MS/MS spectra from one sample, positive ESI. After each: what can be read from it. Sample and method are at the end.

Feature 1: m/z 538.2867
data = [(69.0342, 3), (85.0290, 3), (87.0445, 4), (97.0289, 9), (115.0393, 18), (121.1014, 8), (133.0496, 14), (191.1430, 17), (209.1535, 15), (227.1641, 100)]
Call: C24H44NO12+; most likely C24H40O12 as [M+NH4]+. No structure assigned. Estimated probability 0.99. It comes off at 256 s.
Peak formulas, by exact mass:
- 87.0445 C4H7O2+
- 97.0289 C5H5O2+
- 115.0393 C5H7O3+
- 121.1014 C9H13+
- 133.0496 C5H9O4+
- 191.1430 C13H19O+
- 209.1535 C13H21O2+
- 227.1641 C13H23O3+

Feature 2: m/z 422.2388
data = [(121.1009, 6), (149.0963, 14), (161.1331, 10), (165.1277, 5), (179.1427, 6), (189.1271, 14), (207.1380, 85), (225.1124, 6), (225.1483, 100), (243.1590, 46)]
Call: C19H36NO9+; most likely C19H32O9 as [M+NH4]+. No structure assigned. Estimated probability 0.94. It comes off at 239 s.
Peak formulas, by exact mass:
- 121.1009 C9H13+
- 149.0963 C10H13O+
- 161.1331 C12H17+
- 165.1277 C11H17O+
- 179.1427 C12H19O+
- 189.1271 C13H17O+
- 207.1380 C13H19O2+
- 225.1124 C12H17O4+
- 225.1483 C13H21O3+
- 243.1590 C13H23O4+

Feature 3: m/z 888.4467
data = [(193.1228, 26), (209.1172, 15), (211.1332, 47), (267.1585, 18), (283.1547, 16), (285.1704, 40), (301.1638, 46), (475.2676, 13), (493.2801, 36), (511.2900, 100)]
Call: No annotation. It comes off at 301 s.

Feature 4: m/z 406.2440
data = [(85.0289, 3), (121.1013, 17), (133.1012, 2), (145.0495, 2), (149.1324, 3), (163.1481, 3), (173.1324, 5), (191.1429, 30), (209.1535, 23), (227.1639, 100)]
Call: C19H36NO8+; most likely C19H32O8 as [M+NH4]+. No structure assigned. Estimated probability 0.99. It comes off at 265 s.
Peak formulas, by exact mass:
- 121.1013 C9H13+
- 173.1324 C13H17+
- 191.1429 C13H19O+
- 209.1535 C13H21O2+
- 227.1639 C13H23O3+

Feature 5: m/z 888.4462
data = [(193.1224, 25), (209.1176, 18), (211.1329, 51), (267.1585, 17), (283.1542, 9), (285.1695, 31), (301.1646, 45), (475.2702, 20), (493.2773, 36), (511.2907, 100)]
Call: No confident match or formula. It comes off at 300 s.

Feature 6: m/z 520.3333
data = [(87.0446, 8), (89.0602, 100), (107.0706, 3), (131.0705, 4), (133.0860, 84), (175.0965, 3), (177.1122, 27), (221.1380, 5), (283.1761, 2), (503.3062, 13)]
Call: [M+NH4]+, C22H46O12, OCCOCCOCCOCCOCCOCCOCCOCCOCCOCCOCCO, undecaethylene glycol [level 2]. Compound class: Organooxygen compounds. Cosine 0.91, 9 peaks. It comes off at 248 s.
Peak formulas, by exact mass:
- 87.0446 C4H7O2+
- 89.0602 C4H9O2+ (piece *CCOCCO)
- 131.0705 C6H11O3+
- 133.0860 C6H13O3+ (piece *CCOCCOCCO)
- 175.0965 C8H15O4+
- 177.1122 C8H17O4+ (piece *CCOCCOCCOCCO)
- 221.1380 C10H21O5+ (piece *CCOCCOCCOCCOCCO)
- 503.3062 C22H47O12+ loss of NH3

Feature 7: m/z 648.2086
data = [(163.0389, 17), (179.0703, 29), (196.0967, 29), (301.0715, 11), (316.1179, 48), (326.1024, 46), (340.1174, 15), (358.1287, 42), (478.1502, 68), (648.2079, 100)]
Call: C34H34NO12+; most likely C34H33NO12 as [M+H]+. No structure assigned. Estimated probability 0.93. It comes off at 117 s.
Peak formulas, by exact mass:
- 163.0389 C9H7O3+
- 179.0703 C10H11O3+
- 196.0967 C10H14NO3+
- 301.0715 C16H13O6+
- 316.1179 C17H18NO5+
- 326.1024 C18H16NO5+
- 340.1174 C19H18NO5+
- 358.1287 C19H20NO6+
- 478.1502 C26H24NO8+
- 648.2079 precursor

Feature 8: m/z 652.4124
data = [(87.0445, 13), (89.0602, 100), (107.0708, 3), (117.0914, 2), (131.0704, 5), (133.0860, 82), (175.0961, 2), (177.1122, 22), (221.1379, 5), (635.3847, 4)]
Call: Level 3: C28H58O15 | [M+NH4]+ | HO-PEG14-OH or isomer | OCCOCCOCCOCCOCCOCCOCCOCCOCCOCCOCCOCCOCCOCCO. It comes off at 263 s.
Peak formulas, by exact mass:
- 87.0445 C4H7O2+
- 89.0602 C4H9O2+
- 117.0914 C6H13O2+
- 131.0704 C6H11O3+
- 133.0860 C6H13O3+
- 175.0961 C8H15O4+
- 177.1122 C8H17O4+
- 221.1379 C10H21O5+

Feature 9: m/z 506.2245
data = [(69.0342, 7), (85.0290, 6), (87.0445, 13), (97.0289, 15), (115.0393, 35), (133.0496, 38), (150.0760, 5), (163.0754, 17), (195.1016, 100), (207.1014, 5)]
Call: C22H36NO12+; most likely C22H32O12 as [M+NH4]+. No structure assigned. Class: Organooxygen compounds. Estimated probability 0.97. It comes off at 295 s.
Structure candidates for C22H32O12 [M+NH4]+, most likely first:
- C=CCc1cc(OC)c(OC2OC(COC3OCC(O)(CO)C3O)C(O)C(O)C2O)c(OC)c1 (in silico), p=0.19
- something else, p=0.81
Peak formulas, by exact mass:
- 69.0342 C4H5O+
- 85.0290 C4H5O2+
- 87.0445 C4H7O2+
- 97.0289 C5H5O2+
- 115.0393 C5H7O3+
- 133.0496 C5H9O4+
- 150.0760 C5H12NO4+
- 163.0754 C10H11O2+
- 195.1016 C11H15O3+
- 207.1014 C12H15O3+

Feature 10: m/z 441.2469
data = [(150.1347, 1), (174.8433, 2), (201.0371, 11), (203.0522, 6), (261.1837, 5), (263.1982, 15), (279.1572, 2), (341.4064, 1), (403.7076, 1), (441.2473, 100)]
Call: C21H38NaO8+; most likely C21H38O8 as [M+Na]+. No structure assigned. Estimated probability 0.97. It comes off at 292 s.
Peak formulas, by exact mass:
- 201.0371 C6H10NaO6+
- 203.0522 C6H12NaO6+
- 261.1837 C15H26NaO2+
- 263.1982 C15H28NaO2+
- 279.1572 C14H24NaO4+
- 441.2473 precursor

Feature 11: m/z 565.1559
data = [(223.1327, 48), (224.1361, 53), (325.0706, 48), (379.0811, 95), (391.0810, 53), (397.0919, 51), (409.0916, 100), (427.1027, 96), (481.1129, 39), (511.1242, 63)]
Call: [M+H]+ of Isoschaftoside (C26H28O14); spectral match. O=c1cc(-c2ccc(O)cc2)oc2c(C3OC(CO)C(O)C(O)C3O)c(O)c(C3OCC(O)C(O)C3O)c(O)c12 Could also be Schaftoside (O=c1cc(-c2ccc(O)cc2)oc2c(C3OCC(O)C(O)C3O)c(O)c(C3OC(CO)C(O)C(O)C3O)c(O)c12). Belongs to Flavonoids. It comes off at 241 s.
Peak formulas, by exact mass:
- 325.0706 C18H13O6+
- 397.0919 C21H17O8+
- 427.1027 C22H19O9+
- 481.1129 C25H21O10+ loss of CH8O4
- 511.1242 C26H23O11+ loss of 3 H2O

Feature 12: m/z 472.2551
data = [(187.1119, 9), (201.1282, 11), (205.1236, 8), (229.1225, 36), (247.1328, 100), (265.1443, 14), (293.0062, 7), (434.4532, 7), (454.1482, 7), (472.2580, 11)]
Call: C23H38NO9+; most likely C23H34O9 as [M+NH4]+. No structure assigned. Class: Prenol lipids. Estimated probability 0.95. It comes off at 278 s.
Peak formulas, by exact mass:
- 187.1119 C13H15O+
- 201.1282 C14H17O+
- 229.1225 C15H17O2+
- 247.1328 C15H19O3+
- 265.1443 C15H21O4+
- 472.2580 precursor

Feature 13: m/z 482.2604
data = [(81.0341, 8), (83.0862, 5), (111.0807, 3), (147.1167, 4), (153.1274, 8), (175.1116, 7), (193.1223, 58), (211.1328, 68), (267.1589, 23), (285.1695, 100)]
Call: C21H40NO11+; most likely C21H36O11 as [M+NH4]+. No structure assigned. Estimated probability 0.97. It comes off at 275 s.
Peak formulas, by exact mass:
- 81.0341 C5H5O+
- 83.0862 C6H11+
- 147.1167 C11H15+
- 153.1274 C10H17O+
- 175.1116 C12H15O+
- 193.1223 C12H17O2+
- 211.1328 C12H19O3+
- 285.1695 C15H25O5+

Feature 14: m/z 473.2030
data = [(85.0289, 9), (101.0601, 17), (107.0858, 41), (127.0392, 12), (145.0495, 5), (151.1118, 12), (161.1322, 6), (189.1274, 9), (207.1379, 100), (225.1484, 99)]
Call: The ion is C22H33O11+. Estimated probability 0.99. It comes off at 289 s.
Peak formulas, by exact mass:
- 85.0289 C4H5O2+
- 101.0601 C5H9O2+
- 107.0858 C8H11+
- 127.0392 C6H7O3+
- 145.0495 C6H9O4+
- 151.1118 C10H15O+
- 161.1322 C12H17+
- 189.1274 C13H17O+
- 207.1379 C13H19O2+
- 225.1484 C13H21O3+

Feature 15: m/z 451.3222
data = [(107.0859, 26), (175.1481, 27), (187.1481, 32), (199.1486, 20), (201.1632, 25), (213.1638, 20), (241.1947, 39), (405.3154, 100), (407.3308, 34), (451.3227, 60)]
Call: The ion is C30H43O3+. Class: Prenol lipids. Estimated probability 1.00. It comes off at 302 s.
Peak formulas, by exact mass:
- 107.0859 C8H11+
- 175.1481 C13H19+
- 187.1481 C14H19+
- 199.1486 C15H19+
- 201.1632 C15H21+
- 213.1638 C16H21+
- 241.1947 C18H25+
- 405.3154 C29H41O+ loss of CH2O2
- 407.3308 C29H43O+ loss of CO2
- 451.3227 precursor

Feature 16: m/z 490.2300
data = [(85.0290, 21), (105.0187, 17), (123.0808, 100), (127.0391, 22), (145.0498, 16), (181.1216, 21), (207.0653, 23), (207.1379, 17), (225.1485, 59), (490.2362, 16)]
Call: C22H36NO11+; most likely C22H32O11 as [M+NH4]+. No structure assigned. Estimated probability 0.96. It comes off at 297 s.
Peak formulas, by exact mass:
- 85.0290 C4H5O2+
- 105.0187 C3H5O4+
- 123.0808 C8H11O+
- 127.0391 C6H7O3+
- 145.0498 C6H9O4+
- 181.1216 C11H17O2+
- 207.0653 C11H11O4+
- 207.1379 C13H19O2+
- 225.1485 C13H21O3+

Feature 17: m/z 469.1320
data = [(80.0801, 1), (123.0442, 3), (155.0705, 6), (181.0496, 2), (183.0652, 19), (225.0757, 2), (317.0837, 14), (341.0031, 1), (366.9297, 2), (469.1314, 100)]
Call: C19H26NaO12+; most likely C19H26O12 as [M+Na]+. No structure assigned. Estimated probability 0.96. It comes off at 246 s.
Peak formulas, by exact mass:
- 123.0442 C7H7O2+
- 155.0705 C8H11O3+
- 181.0496 C9H9O4+
- 183.0652 C9H11O4+
- 225.0757 C11H13O5+
- 317.0837 C11H18NaO9+
- 469.1314 precursor

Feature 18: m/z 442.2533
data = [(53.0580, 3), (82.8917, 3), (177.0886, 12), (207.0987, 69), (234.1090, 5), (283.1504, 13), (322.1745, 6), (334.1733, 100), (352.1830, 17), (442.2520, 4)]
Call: No annotation. It comes off at 288 s.

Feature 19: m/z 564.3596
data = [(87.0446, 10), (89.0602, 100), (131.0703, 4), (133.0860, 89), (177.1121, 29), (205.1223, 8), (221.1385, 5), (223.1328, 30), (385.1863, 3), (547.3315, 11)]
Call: Formula C24H50O13, ion [M+NH4]+. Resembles dodecaethylene glycol (OCCOCCOCCOCCOCCOCCOCCOCCOCCOCCOCCOCCO) but not peak for peak; possibly an isomer. It comes off at 254 s.
Peak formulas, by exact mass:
- 87.0446 C4H7O2+
- 89.0602 C4H9O2+
- 131.0703 C6H11O3+
- 133.0860 C6H13O3+
- 177.1121 C8H17O4+
- 221.1385 C10H21O5+
- 547.3315 C24H51O13+ loss of NH3

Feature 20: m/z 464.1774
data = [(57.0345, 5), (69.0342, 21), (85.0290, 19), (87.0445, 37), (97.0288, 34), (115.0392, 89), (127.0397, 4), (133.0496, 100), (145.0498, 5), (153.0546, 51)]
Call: Tentative: Gaultherin (C19H26O12, [M+NH4]+), COC(=O)c1ccccc1OC1OC(COC2OCC(O)C(O)C2O)C(O)C(O)C1O, or a close isomer. Class: Organic oxygen compounds / Organooxygen compounds. It comes off at 245 s.
Peak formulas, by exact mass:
- 57.0345 C3H5O+
- 69.0342 C4H5O+
- 85.0290 C4H5O2+
- 87.0445 C4H7O2+
- 97.0288 C5H5O2+
- 115.0392 C5H7O3+
- 127.0397 C6H7O3+
- 133.0496 C5H9O4+
- 145.0498 C6H9O4+
- 153.0546 C8H9O3+

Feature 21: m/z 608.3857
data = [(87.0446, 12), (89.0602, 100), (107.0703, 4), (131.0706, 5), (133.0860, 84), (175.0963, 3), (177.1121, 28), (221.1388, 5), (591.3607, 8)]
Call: Tentative: HO-PEG13-OH (C26H54O14, [M+NH4]+), OCCOCCOCCOCCOCCOCCOCCOCCOCCOCCOCCOCCOCCO, or a close isomer. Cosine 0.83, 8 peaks. It comes off at 259 s.
Peak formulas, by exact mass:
- 87.0446 C4H7O2+
- 89.0602 C4H9O2+
- 133.0860 C6H13O3+
- 177.1121 C8H17O4+
- 221.1388 C10H21O5+

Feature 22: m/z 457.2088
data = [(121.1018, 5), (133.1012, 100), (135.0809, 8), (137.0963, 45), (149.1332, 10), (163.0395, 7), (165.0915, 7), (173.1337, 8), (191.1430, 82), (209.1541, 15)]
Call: C22H33O10+; most likely C22H32O10 as [M+H]+. No structure assigned. Class: Fatty Acyls. Estimated probability 0.96. It comes off at 302 s.
Structure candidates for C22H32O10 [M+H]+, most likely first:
- CC1=CC(=O)CC(C)(C)C1C=CC(C)OC1OC(COC(=O)CC(=O)O)C(O)C(O)C1O (in silico), p=0.19
- something else, p=0.81
Peak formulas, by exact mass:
- 121.1018 C9H13+
- 133.1012 C10H13+
- 135.0809 C9H11O+
- 137.0963 C9H13O+
- 149.1332 C11H17+
- 163.0395 C9H7O3+
- 165.0915 C10H13O2+
- 191.1430 C13H19O+
- 209.1541 C13H21O2+

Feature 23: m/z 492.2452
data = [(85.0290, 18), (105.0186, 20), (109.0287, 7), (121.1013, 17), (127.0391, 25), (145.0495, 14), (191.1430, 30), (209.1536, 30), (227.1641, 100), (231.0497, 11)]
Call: C22H38NO11+; most likely C22H34O11 as [M+NH4]+. No structure assigned. Estimated probability 0.96. It comes off at 285 s.
Peak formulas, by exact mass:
- 85.0290 C4H5O2+
- 105.0186 C3H5O4+
- 109.0287 C6H5O2+
- 121.1013 C9H13+
- 127.0391 C6H7O3+
- 145.0495 C6H9O4+
- 191.1430 C13H19O+
- 209.1536 C13H21O2+
- 227.1641 C13H23O3+
- 231.0497 C9H11O7+

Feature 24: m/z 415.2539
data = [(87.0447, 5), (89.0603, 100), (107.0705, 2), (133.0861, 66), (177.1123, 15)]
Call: Formula C18H38O10, ion [M+H]+. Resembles Nonaethylene glycol (OCCOCCOCCOCCOCCOCCOCCOCCOCCO) but not peak for peak; possibly an isomer. Class: Organooxygen compounds. It comes off at 235 s.
Peak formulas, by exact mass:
- 87.0447 C4H7O2+
- 89.0603 C4H9O2+
- 107.0705 C4H11O3+
- 133.0861 C6H13O3+
- 177.1123 C8H17O4+

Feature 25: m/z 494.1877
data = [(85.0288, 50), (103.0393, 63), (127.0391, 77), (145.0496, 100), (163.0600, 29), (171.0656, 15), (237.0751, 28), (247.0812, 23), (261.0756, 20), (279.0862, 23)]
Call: C20H32NO13+; most likely C20H28O13 as [M+NH4]+. No structure assigned. Estimated probability 0.99. It comes off at 212 s.
Peak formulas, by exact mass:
- 85.0288 C4H5O2+
- 103.0393 C4H7O3+
- 127.0391 C6H7O3+
- 145.0496 C6H9O4+
- 163.0600 C6H11O5+
- 171.0656 C8H11O4+
- 237.0751 C12H13O5+
- 247.0812 C10H15O7+
- 261.0756 C14H13O5+

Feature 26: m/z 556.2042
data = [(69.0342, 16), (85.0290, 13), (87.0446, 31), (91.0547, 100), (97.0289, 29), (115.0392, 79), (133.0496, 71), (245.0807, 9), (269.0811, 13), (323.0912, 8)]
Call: C25H34NO13+; most likely C25H30O13 as [M+NH4]+. No structure assigned. Estimated probability 0.99. It comes off at 296 s.
Structure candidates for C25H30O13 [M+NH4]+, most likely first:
- O=C(OCc1ccccc1)c1c(O)cccc1OC1OC(COC2OCC(O)(CO)C2O)C(O)C(O)C1O, p=0.07
- O=C(OCc1ccccc1)c1c(O)cccc1OC1OC(CO)C(O)C(O)C1OC1OCC(O)(CO)C1O, p=0.04
- something else, p=0.89
Peak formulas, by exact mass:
- 69.0342 C4H5O+
- 85.0290 C4H5O2+
- 87.0446 C4H7O2+
- 91.0547 C7H7+
- 97.0289 C5H5O2+
- 115.0392 C5H7O3+
- 133.0496 C5H9O4+
- 245.0807 C14H13O4+
- 269.0811 C16H13O4+

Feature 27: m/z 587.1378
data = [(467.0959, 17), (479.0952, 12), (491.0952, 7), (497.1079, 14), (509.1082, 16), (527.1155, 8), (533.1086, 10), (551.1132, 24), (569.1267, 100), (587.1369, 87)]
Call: Tentative: Schaftoside (C26H28O14, [M+Na]+), O=c1cc(-c2ccc(O)cc2)oc2c(C3OCC(O)C(O)C3O)c(O)c(C3OC(CO)C(O)C(O)C3O)c(O)c12, or a close isomer. Alternative with the same formula: Isoschaftoside (O=c1cc(-c2ccc(O)cc2)oc2c(C3OC(CO)C(O)C(O)C3O)c(O)c(C3OCC(O)C(O)C3O)c(O)c12). (Phenylpropanoids and polyketides / Flavonoids). It comes off at 241 s.
Peak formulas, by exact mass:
- 467.0959 C22H20NaO10+
- 479.0952 C23H20NaO10+
- 497.1079 C25H21O11+ loss of CH7NaO3
- 509.1082 C26H21O11+ loss of H7NaO3
- 527.1155 C24H24NaO12+ loss of C2H4O2
- 569.1267 C26H26NaO13+ loss of H2O
- 587.1369 precursor

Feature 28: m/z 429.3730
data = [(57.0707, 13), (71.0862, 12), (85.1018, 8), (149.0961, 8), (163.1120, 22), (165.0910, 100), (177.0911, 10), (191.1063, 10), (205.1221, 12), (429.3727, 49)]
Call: The ion is C29H49O2+. Class: Prenol lipids. Estimated probability 0.99. It comes off at 47 s.
Peak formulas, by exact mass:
- 57.0707 C4H9+
- 71.0862 C5H11+
- 85.1018 C6H13+
- 149.0961 C10H13O+
- 163.1120 C11H15O+
- 165.0910 C10H13O2+
- 177.0911 C11H13O2+
- 191.1063 C12H15O2+
- 205.1221 C13H17O2+
- 429.3727 precursor

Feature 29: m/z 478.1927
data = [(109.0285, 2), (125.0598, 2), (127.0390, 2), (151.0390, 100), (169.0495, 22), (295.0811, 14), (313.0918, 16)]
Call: C20H32NO12+; most likely C20H28O12 as [M+NH4]+. No structure assigned. Class: Tannins. Estimated probability 0.99. It comes off at 278 s.
Peak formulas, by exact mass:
- 151.0390 C8H7O3+
- 169.0495 C8H9O4+
- 313.0918 C14H17O8+

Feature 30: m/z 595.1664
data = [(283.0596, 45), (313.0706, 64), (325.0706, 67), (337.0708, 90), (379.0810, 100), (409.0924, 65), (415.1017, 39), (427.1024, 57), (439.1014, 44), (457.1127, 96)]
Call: C27H30O15, [M+H]+: Vicenin 2 or an isomer (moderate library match). C1(c2c(O)c(C3OC(CO)C(O)C(O)C3O)c3oc(-c4ccc(O)cc4)cc(=O)c3c2O)OC(CO)C(O)C(O)C1O. It comes off at 229 s.
Peak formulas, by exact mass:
- 313.0706 C17H13O6+
- 325.0706 C18H13O6+
- 337.0708 C19H13O6+
- 427.1024 C22H19O9+
- 457.1127 C23H21O10+

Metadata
Sample origin: Theobroma cacao
MS platform: Orbitrap Fusion
Study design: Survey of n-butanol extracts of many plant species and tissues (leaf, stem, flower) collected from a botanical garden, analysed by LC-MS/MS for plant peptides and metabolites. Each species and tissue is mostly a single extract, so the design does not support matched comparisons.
Setting: botanical garden, adult live plants
Material: leaf
Study: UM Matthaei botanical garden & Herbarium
